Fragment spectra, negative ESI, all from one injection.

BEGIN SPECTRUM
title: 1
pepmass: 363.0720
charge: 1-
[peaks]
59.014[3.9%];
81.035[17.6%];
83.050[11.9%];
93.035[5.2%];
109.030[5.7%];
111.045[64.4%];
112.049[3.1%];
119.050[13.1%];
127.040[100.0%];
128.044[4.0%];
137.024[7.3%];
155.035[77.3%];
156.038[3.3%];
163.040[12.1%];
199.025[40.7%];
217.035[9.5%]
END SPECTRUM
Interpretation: Likely formula C17H16O9 ([M-H]-, ion C17H15O9-). Energy setting: 27.5.
Peak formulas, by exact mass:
- 217.035: C8H9O7-
- 199.025: C8H7O6-
- 163.040: C9H7O3-
- 155.035: C7H7O4-
- 137.024: C7H5O3-
- 127.040: C6H7O3-
- 119.050: C8H7O-
- 111.045: C6H7O2-
- 109.030: C6H5O2-
- 93.035: C6H5O-
- 83.050: C5H7O-
- 81.035: C5H5O-

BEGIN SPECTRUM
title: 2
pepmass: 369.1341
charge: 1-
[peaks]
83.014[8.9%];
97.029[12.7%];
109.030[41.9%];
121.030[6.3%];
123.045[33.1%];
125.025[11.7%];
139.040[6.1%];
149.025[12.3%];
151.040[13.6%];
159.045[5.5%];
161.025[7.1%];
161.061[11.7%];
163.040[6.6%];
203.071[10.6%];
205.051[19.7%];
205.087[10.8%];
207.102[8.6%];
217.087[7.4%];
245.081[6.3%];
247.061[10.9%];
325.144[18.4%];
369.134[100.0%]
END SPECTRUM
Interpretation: Likely formula C21H22O6 ([M-H]-, ion C21H21O6-). Energy setting: 27.5.
Peak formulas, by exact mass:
- 369.134: precursor
- 325.144: C20H21O4- (CO2 lost)
- 247.061: C13H11O5-
- 217.087: C13H13O3-
- 207.102: C12H15O3-
- 205.087: C12H13O3-
- 205.051: C11H9O4-
- 203.071: C12H11O3-
- 163.040: C9H7O3-
- 161.061: C10H9O2-
- 161.025: C9H5O3-
- 159.045: C10H7O2-
- 151.040: C8H7O3-
- 149.025: C8H5O3-
- 139.040: C7H7O3-
- 125.025: C6H5O3-
- 123.045: C7H7O2-
- 121.030: C7H5O2-
- 109.030: C6H5O2-
- 97.029: C5H5O2-
- 83.014: C4H3O2-

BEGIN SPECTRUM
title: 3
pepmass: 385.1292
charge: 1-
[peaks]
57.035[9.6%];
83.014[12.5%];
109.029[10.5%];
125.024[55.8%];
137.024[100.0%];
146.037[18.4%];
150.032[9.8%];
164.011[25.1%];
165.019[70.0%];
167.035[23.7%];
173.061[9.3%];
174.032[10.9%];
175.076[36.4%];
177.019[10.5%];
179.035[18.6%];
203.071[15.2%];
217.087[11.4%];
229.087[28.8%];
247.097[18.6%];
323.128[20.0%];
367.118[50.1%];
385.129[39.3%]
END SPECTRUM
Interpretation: Ion formula C21H21O7-; adduct and structure open. Energy setting: 27.5.
Peak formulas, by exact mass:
- 385.129: precursor
- 367.118: C21H19O6- (H2O lost)
- 323.128: C20H19O4- (CH2O3 lost)
- 247.097: C14H15O4-
- 229.087: C14H13O3-
- 217.087: C13H13O3-
- 203.071: C12H11O3-
- 179.035: C9H7O4-
- 177.019: C9H5O4-
- 175.076: C11H11O2-
- 174.032: C10H6O3-•
- 173.061: C11H9O2-
- 167.035: C8H7O4-
- 165.019: C8H5O4-
- 146.037: C9H6O2-•
- 137.024: C7H5O3-
- 125.024: C6H5O3-
- 109.029: C6H5O2-
- 83.014: C4H3O2-
- 57.035: C3H5O-

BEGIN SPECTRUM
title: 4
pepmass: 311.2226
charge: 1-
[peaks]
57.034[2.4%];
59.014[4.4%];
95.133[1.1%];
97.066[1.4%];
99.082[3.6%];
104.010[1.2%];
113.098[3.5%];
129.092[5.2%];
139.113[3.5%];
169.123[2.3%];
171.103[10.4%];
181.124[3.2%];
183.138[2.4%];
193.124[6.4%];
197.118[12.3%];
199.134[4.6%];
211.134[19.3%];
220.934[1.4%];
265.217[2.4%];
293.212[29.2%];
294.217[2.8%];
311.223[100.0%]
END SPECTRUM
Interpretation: Ion formula C18H31O4-; adduct and structure open. Energy setting: 27.5.
Peak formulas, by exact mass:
- 311.223: precursor
- 293.212: C18H29O3- (H2O lost)
- 265.217: C17H29O2- (CH2O2 lost)
- 211.134: C12H19O3-
- 199.134: C11H19O3-
- 197.118: C11H17O3-
- 193.124: C12H17O2-
- 183.138: C11H19O2-
- 181.124: C11H17O2-
- 171.103: C9H15O3-
- 169.123: C10H17O2-
- 139.113: C9H15O-
- 129.092: C7H13O2-
- 113.098: C7H13O-
- 99.082: C6H11O-
- 97.066: C6H9O-
- 59.014: C2H3O2-
- 57.034: C3H5O-

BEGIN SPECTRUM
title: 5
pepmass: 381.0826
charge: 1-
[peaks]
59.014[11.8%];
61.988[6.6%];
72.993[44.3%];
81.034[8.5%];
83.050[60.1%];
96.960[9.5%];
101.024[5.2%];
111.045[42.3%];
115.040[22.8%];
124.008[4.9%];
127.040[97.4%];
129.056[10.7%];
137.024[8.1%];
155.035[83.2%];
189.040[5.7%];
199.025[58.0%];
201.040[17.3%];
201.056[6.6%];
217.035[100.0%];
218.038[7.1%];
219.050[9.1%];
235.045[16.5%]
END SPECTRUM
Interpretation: Likely formula C17H18O10 ([M-H]-, ion C17H17O10-). Energy setting: 27.5.
Peak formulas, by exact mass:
- 235.045: C8H11O8-
- 219.050: C8H11O7-
- 217.035: C8H9O7-
- 201.056: C12H9O3-
- 201.040: C8H9O6-
- 199.025: C8H7O6-
- 189.040: C7H9O6-
- 155.035: C7H7O4-
- 137.024: C7H5O3-
- 129.056: C6H9O3-
- 127.040: C6H7O3-
- 115.040: C5H7O3-
- 111.045: C6H7O2-
- 101.024: C4H5O3-
- 83.050: C5H7O-
- 81.034: C5H5O-
- 72.993: C2HO3-
- 59.014: C2H3O2-

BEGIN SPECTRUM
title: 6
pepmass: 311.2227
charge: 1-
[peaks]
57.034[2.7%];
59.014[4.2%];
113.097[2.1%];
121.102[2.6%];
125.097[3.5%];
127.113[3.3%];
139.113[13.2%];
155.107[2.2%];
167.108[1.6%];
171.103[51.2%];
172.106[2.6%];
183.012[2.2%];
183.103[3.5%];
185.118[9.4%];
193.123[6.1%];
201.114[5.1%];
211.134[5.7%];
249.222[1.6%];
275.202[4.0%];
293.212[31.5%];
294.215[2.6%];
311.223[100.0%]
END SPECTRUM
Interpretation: Ion formula C18H31O4-; adduct and structure open. Energy setting: 27.5.
Peak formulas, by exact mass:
- 311.223: precursor
- 293.212: C18H29O3- (H2O lost)
- 275.202: C18H27O2- (2 H2O lost)
- 211.134: C12H19O3-
- 201.114: C10H17O4-
- 193.123: C12H17O2-
- 185.118: C10H17O3-
- 183.103: C10H15O3-
- 171.103: C9H15O3-
- 155.107: C9H15O2-
- 139.113: C9H15O-
- 127.113: C8H15O-
- 125.097: C8H13O-
- 121.102: C9H13-
- 113.097: C7H13O-
- 59.014: C2H3O2-
- 57.034: C3H5O-

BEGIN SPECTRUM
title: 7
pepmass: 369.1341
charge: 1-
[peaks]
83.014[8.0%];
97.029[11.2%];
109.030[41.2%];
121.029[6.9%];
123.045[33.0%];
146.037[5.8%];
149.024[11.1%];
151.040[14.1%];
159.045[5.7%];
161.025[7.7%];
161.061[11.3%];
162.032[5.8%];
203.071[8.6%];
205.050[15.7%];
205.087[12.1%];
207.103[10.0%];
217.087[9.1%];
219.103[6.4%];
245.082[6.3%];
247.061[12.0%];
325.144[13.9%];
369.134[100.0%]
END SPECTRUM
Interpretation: Likely formula C21H22O6 ([M-H]-, ion C21H21O6-). Energy setting: 27.5.
Peak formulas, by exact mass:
- 369.134: precursor
- 325.144: C20H21O4- (CO2 lost)
- 247.061: C13H11O5-
- 245.082: C14H13O4-
- 219.103: C13H15O3-
- 217.087: C13H13O3-
- 207.103: C12H15O3-
- 205.087: C12H13O3-
- 205.050: C11H9O4-
- 203.071: C12H11O3-
- 162.032: C9H6O3-•
- 161.061: C10H9O2-
- 161.025: C9H5O3-
- 159.045: C10H7O2-
- 151.040: C8H7O3-
- 149.024: C8H5O3-
- 146.037: C9H6O2-•
- 123.045: C7H7O2-
- 121.029: C7H5O2-
- 109.030: C6H5O2-
- 97.029: C5H5O2-
- 83.014: C4H3O2-

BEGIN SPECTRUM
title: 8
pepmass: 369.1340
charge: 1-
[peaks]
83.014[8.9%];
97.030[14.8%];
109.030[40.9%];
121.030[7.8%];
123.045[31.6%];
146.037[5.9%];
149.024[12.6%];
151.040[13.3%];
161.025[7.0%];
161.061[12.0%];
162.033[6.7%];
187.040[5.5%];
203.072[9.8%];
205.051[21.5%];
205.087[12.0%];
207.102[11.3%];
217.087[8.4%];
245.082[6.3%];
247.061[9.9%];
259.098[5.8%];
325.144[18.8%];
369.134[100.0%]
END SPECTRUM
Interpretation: Likely formula C21H22O6 ([M-H]-, ion C21H21O6-). Energy setting: 27.5.
Peak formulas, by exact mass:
- 369.134: precursor
- 325.144: C20H21O4- (CO2 lost)
- 259.098: C15H15O4-
- 247.061: C13H11O5-
- 245.082: C14H13O4-
- 217.087: C13H13O3-
- 207.102: C12H15O3-
- 205.087: C12H13O3-
- 205.051: C11H9O4-
- 203.072: C12H11O3-
- 187.040: C11H7O3-
- 162.033: C9H6O3-•
- 161.061: C10H9O2-
- 161.025: C9H5O3-
- 151.040: C8H7O3-
- 149.024: C8H5O3-
- 146.037: C9H6O2-•
- 123.045: C7H7O2-
- 121.030: C7H5O2-
- 109.030: C6H5O2-
- 97.030: C5H5O2-
- 83.014: C4H3O2-

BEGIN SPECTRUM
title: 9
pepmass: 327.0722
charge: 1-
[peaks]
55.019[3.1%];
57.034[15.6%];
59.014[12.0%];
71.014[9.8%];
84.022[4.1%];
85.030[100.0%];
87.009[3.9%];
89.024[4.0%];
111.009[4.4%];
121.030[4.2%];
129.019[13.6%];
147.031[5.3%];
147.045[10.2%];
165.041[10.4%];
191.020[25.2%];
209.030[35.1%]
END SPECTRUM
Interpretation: Likely formula C14H16O9 ([M-H]-, ion C14H15O9-). Energy setting: 27.5.
Peak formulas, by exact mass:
- 209.030: C6H9O8-
- 191.020: C6H7O7-
- 165.041: C5H9O6-
- 147.045: C9H7O2-
- 147.031: C5H7O5-
- 129.019: C5H5O4-
- 121.030: C7H5O2-
- 111.009: C5H3O3-
- 89.024: C3H5O3-
- 85.030: C4H5O2-
- 71.014: C3H3O2-
- 59.014: C2H3O2-
- 57.034: C3H5O-
Structure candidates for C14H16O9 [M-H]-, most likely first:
- 0.19 O=C(Cc1ccccc1)OC(C(=O)O)C(O)C(O)C(O)C(=O)O (in silico)
- 0.81 none of these

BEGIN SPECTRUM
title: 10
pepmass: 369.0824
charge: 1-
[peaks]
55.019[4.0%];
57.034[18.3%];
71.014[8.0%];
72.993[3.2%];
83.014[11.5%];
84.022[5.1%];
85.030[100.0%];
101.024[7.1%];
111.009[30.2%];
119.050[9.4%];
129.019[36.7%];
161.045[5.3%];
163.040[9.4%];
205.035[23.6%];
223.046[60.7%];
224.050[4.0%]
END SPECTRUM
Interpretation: Likely formula C16H18O10 ([M-H]-, ion C16H17O10-). Energy setting: 27.5.
Peak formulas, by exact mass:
- 223.046: C7H11O8-
- 205.035: C7H9O7-
- 163.040: C9H7O3-
- 161.045: C6H9O5-
- 129.019: C5H5O4-
- 119.050: C8H7O-
- 111.009: C5H3O3-
- 101.024: C4H5O3-
- 85.030: C4H5O2-
- 83.014: C4H3O2-
- 71.014: C3H3O2-
- 57.034: C3H5O-
- 55.019: C3H3O-
Structure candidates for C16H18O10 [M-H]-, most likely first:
- 0.09 COC(C(O)C(=O)O)C(O)C(OC(=O)C=Cc1ccc(O)cc1)C(=O)O (in silico)
- 0.04 COC(C(OC(=O)C=Cc1ccc(O)cc1)C(=O)O)C(O)C(O)C(=O)O (in silico)
- 0.87 none of these

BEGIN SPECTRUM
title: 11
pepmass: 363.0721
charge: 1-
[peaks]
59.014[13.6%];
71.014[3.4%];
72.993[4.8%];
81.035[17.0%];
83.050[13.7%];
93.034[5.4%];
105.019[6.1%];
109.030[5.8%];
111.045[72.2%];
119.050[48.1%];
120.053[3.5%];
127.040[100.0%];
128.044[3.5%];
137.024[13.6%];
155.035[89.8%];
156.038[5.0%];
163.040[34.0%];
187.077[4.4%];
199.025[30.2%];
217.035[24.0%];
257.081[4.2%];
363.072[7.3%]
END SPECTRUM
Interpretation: Ion formula C17H15O9-; adduct and structure open. Energy setting: 27.5.
Peak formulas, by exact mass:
- 363.072: precursor
- 257.081: C15H13O4-
- 217.035: C8H9O7-
- 199.025: C8H7O6-
- 187.077: C12H11O2-
- 163.040: C9H7O3-
- 155.035: C7H7O4-
- 137.024: C7H5O3-
- 127.040: C6H7O3-
- 119.050: C8H7O-
- 111.045: C6H7O2-
- 109.030: C6H5O2-
- 105.019: C3H5O4-
- 93.034: C6H5O-
- 83.050: C5H7O-
- 81.035: C5H5O-
- 72.993: C2HO3-
- 59.014: C2H3O2-

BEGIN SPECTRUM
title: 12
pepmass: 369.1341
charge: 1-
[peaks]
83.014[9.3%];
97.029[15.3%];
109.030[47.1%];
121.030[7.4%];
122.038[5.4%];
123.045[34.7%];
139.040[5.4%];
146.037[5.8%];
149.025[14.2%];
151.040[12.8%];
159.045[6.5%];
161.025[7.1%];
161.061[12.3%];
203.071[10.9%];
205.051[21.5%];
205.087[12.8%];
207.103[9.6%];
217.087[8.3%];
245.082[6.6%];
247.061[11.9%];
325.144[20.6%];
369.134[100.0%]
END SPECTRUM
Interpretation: Likely formula C21H22O6 ([M-H]-, ion C21H21O6-). Energy setting: 27.5.
Peak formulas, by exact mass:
- 369.134: precursor
- 325.144: C20H21O4- (CO2 lost)
- 247.061: C13H11O5-
- 245.082: C14H13O4-
- 217.087: C13H13O3-
- 207.103: C12H15O3-
- 205.087: C12H13O3-
- 205.051: C11H9O4-
- 203.071: C12H11O3-
- 161.061: C10H9O2-
- 161.025: C9H5O3-
- 159.045: C10H7O2-
- 151.040: C8H7O3-
- 149.025: C8H5O3-
- 146.037: C9H6O2-•
- 139.040: C7H7O3-
- 123.045: C7H7O2-
- 122.038: C7H6O2-•
- 121.030: C7H5O2-
- 109.030: C6H5O2-
- 97.029: C5H5O2-
- 83.014: C4H3O2-

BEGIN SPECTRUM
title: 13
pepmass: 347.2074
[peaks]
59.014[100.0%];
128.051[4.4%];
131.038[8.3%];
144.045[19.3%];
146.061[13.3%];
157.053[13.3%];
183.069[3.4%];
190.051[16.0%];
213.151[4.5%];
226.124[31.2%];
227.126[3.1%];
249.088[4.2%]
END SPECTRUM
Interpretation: Unassigned. Energy setting: 27.5.

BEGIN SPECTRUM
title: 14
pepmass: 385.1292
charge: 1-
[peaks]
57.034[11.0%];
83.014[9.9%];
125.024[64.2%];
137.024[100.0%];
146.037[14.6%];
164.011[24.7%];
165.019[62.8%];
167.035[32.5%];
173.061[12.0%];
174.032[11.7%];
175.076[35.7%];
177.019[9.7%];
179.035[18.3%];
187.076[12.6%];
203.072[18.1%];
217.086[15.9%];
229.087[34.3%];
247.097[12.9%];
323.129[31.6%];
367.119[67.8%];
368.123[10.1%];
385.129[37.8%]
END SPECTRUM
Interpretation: Ion formula C21H21O7-; adduct and structure open. Energy setting: 27.5.
Peak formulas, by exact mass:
- 385.129: precursor
- 367.119: C21H19O6- (H2O lost)
- 323.129: C20H19O4- (CH2O3 lost)
- 247.097: C14H15O4-
- 229.087: C14H13O3-
- 217.086: C13H13O3-
- 203.072: C12H11O3-
- 187.076: C12H11O2-
- 179.035: C9H7O4-
- 177.019: C9H5O4-
- 175.076: C11H11O2-
- 174.032: C10H6O3-•
- 173.061: C11H9O2-
- 167.035: C8H7O4-
- 165.019: C8H5O4-
- 146.037: C9H6O2-•
- 137.024: C7H5O3-
- 125.024: C6H5O3-
- 83.014: C4H3O2-
- 57.034: C3H5O-

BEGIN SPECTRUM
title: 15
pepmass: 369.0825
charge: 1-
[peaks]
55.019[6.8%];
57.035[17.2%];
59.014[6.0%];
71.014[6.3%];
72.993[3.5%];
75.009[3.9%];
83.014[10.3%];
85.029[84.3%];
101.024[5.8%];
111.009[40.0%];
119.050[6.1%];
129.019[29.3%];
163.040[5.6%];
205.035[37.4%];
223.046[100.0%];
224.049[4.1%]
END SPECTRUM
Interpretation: Likely formula C16H18O10 ([M-H]-, ion C16H17O10-). Energy setting: 27.5.
Peak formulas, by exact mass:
- 223.046: C7H11O8-
- 205.035: C7H9O7-
- 163.040: C9H7O3-
- 129.019: C5H5O4-
- 119.050: C8H7O-
- 111.009: C5H3O3-
- 101.024: C4H5O3-
- 85.029: C4H5O2-
- 83.014: C4H3O2-
- 71.014: C3H3O2-
- 59.014: C2H3O2-
- 57.035: C3H5O-
- 55.019: C3H3O-
Structure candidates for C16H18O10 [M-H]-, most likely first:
- 0.09 COC(C(O)C(=O)O)C(O)C(OC(=O)C=Cc1ccc(O)cc1)C(=O)O (in silico)
- 0.04 COC(C(OC(=O)C=Cc1ccc(O)cc1)C(=O)O)C(O)C(O)C(=O)O (in silico)
- 0.87 none of these

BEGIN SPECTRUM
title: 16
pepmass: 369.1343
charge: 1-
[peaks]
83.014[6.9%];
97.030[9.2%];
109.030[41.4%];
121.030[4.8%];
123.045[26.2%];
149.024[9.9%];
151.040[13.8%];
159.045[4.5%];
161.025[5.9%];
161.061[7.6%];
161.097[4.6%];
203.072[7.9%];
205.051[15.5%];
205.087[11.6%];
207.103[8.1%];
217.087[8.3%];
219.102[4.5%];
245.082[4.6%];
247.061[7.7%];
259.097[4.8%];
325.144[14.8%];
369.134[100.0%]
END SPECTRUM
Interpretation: Likely formula C21H22O6 ([M-H]-, ion C21H21O6-). Energy setting: 27.5.
Peak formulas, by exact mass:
- 369.134: precursor
- 325.144: C20H21O4- (CO2 lost)
- 259.097: C15H15O4-
- 247.061: C13H11O5-
- 245.082: C14H13O4-
- 219.102: C13H15O3-
- 217.087: C13H13O3-
- 207.103: C12H15O3-
- 205.087: C12H13O3-
- 205.051: C11H9O4-
- 203.072: C12H11O3-
- 161.097: C11H13O-
- 161.061: C10H9O2-
- 161.025: C9H5O3-
- 159.045: C10H7O2-
- 151.040: C8H7O3-
- 149.024: C8H5O3-
- 123.045: C7H7O2-
- 121.030: C7H5O2-
- 109.030: C6H5O2-
- 97.030: C5H5O2-
- 83.014: C4H3O2-

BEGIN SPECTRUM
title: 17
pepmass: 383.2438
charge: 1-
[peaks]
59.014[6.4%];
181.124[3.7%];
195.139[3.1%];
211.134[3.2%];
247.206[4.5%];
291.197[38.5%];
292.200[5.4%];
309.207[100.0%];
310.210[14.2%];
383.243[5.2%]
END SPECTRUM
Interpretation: Ion formula C21H35O6-; adduct and structure open. Energy setting: 27.5.
Peak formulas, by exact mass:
- 383.243: precursor
- 309.207: C18H29O4- (C3H6O2 lost)
- 291.197: C18H27O3- (C3H8O3 lost)
- 59.014: C2H3O2-

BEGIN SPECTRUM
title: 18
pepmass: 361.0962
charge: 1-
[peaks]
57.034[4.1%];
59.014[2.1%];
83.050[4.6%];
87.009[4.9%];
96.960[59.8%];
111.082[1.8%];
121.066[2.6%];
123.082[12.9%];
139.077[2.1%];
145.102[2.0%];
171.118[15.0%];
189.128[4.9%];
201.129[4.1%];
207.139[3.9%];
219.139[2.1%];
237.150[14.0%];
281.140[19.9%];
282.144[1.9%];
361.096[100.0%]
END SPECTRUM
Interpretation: Likely formula C15H22O8S ([M-H]-, ion C15H21O8S-). Energy setting: 27.5.
Peak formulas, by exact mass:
- 361.096: precursor
- 281.140: C15H21O5- (SO3 lost)
- 237.150: C14H21O3-
- 207.139: C13H19O2-
- 201.129: C14H17O-
- 189.128: C13H17O-
- 171.118: C13H15-
- 123.082: C8H11O-
- 121.066: C8H9O-
- 96.960: HO4S-
- 87.009: C3H3O3-
- 83.050: C5H7O-
- 57.034: C3H5O-

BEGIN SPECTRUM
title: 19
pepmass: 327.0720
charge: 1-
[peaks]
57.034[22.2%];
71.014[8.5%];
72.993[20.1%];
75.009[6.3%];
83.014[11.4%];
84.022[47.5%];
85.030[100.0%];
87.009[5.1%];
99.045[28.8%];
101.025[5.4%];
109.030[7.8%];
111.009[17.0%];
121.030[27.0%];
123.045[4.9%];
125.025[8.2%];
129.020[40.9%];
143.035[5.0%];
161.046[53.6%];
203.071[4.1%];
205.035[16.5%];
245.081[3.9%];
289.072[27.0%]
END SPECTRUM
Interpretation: Formula C14H16O9 ([M-H]-), rings plus double bonds: 7. No structure assigned. Energy setting: 27.5.
Peak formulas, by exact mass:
- 205.035: C7H9O7-
- 203.071: C12H11O3-
- 161.046: C6H9O5-
- 143.035: C6H7O4-
- 129.020: C5H5O4-
- 125.025: C6H5O3-
- 123.045: C7H7O2-
- 121.030: C7H5O2-
- 111.009: C5H3O3-
- 109.030: C6H5O2-
- 101.025: C4H5O3-
- 99.045: C5H7O2-
- 87.009: C3H3O3-
- 85.030: C4H5O2-
- 83.014: C4H3O2-
- 75.009: C2H3O3-
- 72.993: C2HO3-
- 71.014: C3H3O2-
- 57.034: C3H5O-

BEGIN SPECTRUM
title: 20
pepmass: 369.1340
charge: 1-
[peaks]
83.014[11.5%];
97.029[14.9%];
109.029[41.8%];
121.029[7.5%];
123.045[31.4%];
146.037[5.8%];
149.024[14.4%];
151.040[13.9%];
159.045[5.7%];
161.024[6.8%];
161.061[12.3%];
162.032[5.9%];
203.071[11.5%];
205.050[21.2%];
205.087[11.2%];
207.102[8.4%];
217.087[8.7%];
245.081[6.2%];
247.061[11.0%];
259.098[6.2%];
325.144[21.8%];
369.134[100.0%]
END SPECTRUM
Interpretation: Likely formula C21H22O6 ([M-H]-, ion C21H21O6-). Energy setting: 27.5.
Peak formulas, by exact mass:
- 369.134: precursor
- 325.144: C20H21O4- (CO2 lost)
- 259.098: C15H15O4-
- 247.061: C13H11O5-
- 245.081: C14H13O4-
- 217.087: C13H13O3-
- 207.102: C12H15O3-
- 205.087: C12H13O3-
- 205.050: C11H9O4-
- 203.071: C12H11O3-
- 162.032: C9H6O3-•
- 161.061: C10H9O2-
- 161.024: C9H5O3-
- 159.045: C10H7O2-
- 151.040: C8H7O3-
- 149.024: C8H5O3-
- 146.037: C9H6O2-•
- 123.045: C7H7O2-
- 121.029: C7H5O2-
- 109.029: C6H5O2-
- 97.029: C5H5O2-
- 83.014: C4H3O2-

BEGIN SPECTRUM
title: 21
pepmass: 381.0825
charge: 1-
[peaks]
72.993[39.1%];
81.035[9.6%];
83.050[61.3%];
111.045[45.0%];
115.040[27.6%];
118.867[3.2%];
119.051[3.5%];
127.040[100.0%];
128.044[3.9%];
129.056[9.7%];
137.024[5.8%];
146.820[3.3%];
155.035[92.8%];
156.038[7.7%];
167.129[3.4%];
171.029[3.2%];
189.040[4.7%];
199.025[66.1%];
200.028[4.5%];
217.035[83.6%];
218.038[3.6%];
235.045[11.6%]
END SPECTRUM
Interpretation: Likely formula C17H18O10 ([M-H]-, ion C17H17O10-). Energy setting: 27.5.
Peak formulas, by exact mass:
- 217.035: C8H9O7-
- 199.025: C8H7O6-
- 155.035: C7H7O4-
- 137.024: C7H5O3-
- 129.056: C6H9O3-
- 127.040: C6H7O3-
- 115.040: C5H7O3-
- 111.045: C6H7O2-
- 83.050: C5H7O-
- 81.035: C5H5O-
- 72.993: C2HO3-

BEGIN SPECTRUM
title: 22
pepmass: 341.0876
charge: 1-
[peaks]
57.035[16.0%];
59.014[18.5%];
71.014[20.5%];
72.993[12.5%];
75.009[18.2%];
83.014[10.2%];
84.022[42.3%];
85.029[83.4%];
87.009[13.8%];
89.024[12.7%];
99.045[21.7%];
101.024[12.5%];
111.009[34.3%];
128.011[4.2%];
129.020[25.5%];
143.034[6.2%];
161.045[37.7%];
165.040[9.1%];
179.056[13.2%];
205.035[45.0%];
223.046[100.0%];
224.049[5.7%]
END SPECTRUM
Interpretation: Likely formula C15H18O9 ([M-H]-, ion C15H17O9-). Energy setting: 27.5.
Peak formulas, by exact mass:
- 223.046: C7H11O8-
- 205.035: C7H9O7-
- 179.056: C6H11O6-
- 165.040: C5H9O6-
- 161.045: C6H9O5-
- 143.034: C6H7O4-
- 129.020: C5H5O4-
- 111.009: C5H3O3-
- 101.024: C4H5O3-
- 99.045: C5H7O2-
- 89.024: C3H5O3-
- 87.009: C3H3O3-
- 85.029: C4H5O2-
- 83.014: C4H3O2-
- 75.009: C2H3O3-
- 72.993: C2HO3-
- 71.014: C3H3O2-
- 59.014: C2H3O2-
- 57.035: C3H5O-

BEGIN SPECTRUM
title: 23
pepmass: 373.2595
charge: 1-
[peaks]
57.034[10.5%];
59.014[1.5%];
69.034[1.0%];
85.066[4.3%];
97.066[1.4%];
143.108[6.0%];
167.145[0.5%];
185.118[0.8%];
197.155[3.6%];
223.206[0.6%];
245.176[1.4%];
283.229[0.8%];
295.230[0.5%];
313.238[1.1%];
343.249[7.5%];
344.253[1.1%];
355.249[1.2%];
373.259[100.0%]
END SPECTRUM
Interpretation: Ion formula C20H37O6-; adduct and structure open. Energy setting: 27.5.
Peak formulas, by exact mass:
- 373.259: precursor
- 355.249: C20H35O5- (H2O lost)
- 343.249: C19H35O5- (CH2O lost)
- 313.238: C18H33O4- (C2H4O2 lost)
- 283.229: C17H31O3- (C3H6O3 lost)
- 245.176: C13H25O4-
- 197.155: C12H21O2-
- 185.118: C10H17O3-
- 167.145: C11H19O-
- 143.108: C8H15O2-
- 97.066: C6H9O-
- 85.066: C5H9O-
- 69.034: C4H5O-
- 59.014: C2H3O2-
- 57.034: C3H5O-

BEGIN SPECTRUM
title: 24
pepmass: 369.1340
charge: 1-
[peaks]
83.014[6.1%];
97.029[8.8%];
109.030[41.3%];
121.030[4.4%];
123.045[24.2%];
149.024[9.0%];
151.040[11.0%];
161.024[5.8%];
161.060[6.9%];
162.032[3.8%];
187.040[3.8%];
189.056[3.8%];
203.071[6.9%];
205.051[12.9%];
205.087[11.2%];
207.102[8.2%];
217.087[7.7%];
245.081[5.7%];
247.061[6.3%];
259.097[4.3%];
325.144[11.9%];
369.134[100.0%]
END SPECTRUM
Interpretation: Likely formula C21H22O6 ([M-H]-, ion C21H21O6-). Likely class: Flavonoids. Energy setting: 27.5.
Peak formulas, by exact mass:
- 369.134: precursor
- 325.144: C20H21O4- (CO2 lost)
- 259.097: C15H15O4-
- 247.061: C13H11O5-
- 245.081: C14H13O4-
- 217.087: C13H13O3-
- 207.102: C12H15O3-
- 205.087: C12H13O3-
- 205.051: C11H9O4-
- 203.071: C12H11O3-
- 189.056: C11H9O3-
- 187.040: C11H7O3-
- 161.060: C10H9O2-
- 161.024: C9H5O3-
- 151.040: C8H7O3-
- 149.024: C8H5O3-
- 123.045: C7H7O2-
- 121.030: C7H5O2-
- 109.030: C6H5O2-
- 97.029: C5H5O2-
- 83.014: C4H3O2-

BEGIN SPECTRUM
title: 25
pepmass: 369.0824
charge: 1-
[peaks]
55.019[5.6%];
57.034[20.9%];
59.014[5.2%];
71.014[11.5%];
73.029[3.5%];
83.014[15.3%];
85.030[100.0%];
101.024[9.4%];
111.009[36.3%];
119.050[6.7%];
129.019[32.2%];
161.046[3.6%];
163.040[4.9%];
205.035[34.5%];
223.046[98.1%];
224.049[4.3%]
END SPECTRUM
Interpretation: Likely formula C16H18O10 ([M-H]-, ion C16H17O10-). Energy setting: 27.5.
Peak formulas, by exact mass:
- 223.046: C7H11O8-
- 205.035: C7H9O7-
- 163.040: C9H7O3-
- 129.019: C5H5O4-
- 119.050: C8H7O-
- 111.009: C5H3O3-
- 101.024: C4H5O3-
- 85.030: C4H5O2-
- 83.014: C4H3O2-
- 71.014: C3H3O2-
- 59.014: C2H3O2-
- 57.034: C3H5O-
- 55.019: C3H3O-
Structure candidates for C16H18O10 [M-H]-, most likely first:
- 0.09 COC(C(O)C(=O)O)C(O)C(OC(=O)C=Cc1ccc(O)cc1)C(=O)O (in silico)
- 0.04 COC(C(OC(=O)C=Cc1ccc(O)cc1)C(=O)O)C(O)C(O)C(=O)O (in silico)
- 0.87 none of these

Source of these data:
Source given for the study: Saraca dives
Acquired on: Q Exactive
Title: Reference metabolome of Saraca dives, several tissues, redundant spectra removed
